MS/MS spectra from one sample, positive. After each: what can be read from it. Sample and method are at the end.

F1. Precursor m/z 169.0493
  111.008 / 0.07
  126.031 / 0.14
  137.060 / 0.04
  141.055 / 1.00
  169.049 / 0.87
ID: Ion formula C8H9O4+; adduct and structure open. Class: Organooxygen compounds. Confidence 1.00. RT 2.7 min.
Peak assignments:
- m/z 169.049 precursor
- m/z 141.055 C7H9O3+ (loss of CO)
- m/z 126.031 C6H6O3+•
- m/z 111.008 C5H3O3+ (loss of C3H6O)

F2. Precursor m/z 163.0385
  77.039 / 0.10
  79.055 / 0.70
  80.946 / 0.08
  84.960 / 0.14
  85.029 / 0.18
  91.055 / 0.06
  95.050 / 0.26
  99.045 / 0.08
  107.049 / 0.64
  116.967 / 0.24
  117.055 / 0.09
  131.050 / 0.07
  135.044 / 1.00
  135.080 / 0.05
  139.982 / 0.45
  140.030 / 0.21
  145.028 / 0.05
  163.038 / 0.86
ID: Ion formula C9H7O3+; adduct and structure open. Confidence 1.00. RT 2.8 min.
Peak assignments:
- m/z 163.038 precursor
- m/z 145.028 C9H5O2+ (loss of H2O)
- m/z 135.044 C8H7O2+ (loss of CO)
- m/z 107.049 C7H7O+ (loss of C2O2)
- m/z 91.055 C7H7+ (loss of C2O3)
- m/z 79.055 C6H7+ (loss of C3O3)
- m/z 77.039 C6H5+ (loss of C3H2O3)

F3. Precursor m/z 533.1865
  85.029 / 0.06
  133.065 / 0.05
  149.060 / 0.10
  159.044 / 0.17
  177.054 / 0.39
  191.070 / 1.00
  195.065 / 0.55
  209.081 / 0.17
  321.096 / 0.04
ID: Ion formula C23H33O14+; adduct and structure open. Class: Prenol lipids. Confidence 1.00. RT 2.8 min.
Possible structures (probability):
- COC(=O)C1=COC(OC2OC(COC3OC(CO)C(O)C(O)C3O)C(O)C(O)C2O)C2C1C=CC2(C)O as [M+H-H2O]+ (in silico): 0.05
- COC(=O)C1=COC(OC2OC(CO)C(O)C(O)C2O)C2C1C=CC2(C)OC1OC(CO)C(O)C(O)C1O as [M+H-H2O]+ (in silico): 0.04
- COC(=O)C1=COC(OC2OC(COC(C)=O)C(O)C(O)C2O)C2C1C(OC(C)=O)CC2(C)OC(C)=O as [M+H]+: 0.03
- something else: 0.88
Peak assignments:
- m/z 321.096 C16H17O7+
- m/z 209.081 C11H13O4+
- m/z 195.065 C10H11O4+
- m/z 191.070 C11H11O3+
- m/z 177.054 C10H9O3+
- m/z 159.044 C10H7O2+
- m/z 149.060 C9H9O2+
- m/z 133.065 C9H9O+
- m/z 85.029 C4H5O2+

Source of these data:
Sample origin: Stachytarpheta cayennensis
Instrument: Q Exactive
Material: plant
Method: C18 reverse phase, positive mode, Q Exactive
Latitude and longitude as deposited: 21.63 N, 158.04 W
Extract: methanol-water (4:1)
Title: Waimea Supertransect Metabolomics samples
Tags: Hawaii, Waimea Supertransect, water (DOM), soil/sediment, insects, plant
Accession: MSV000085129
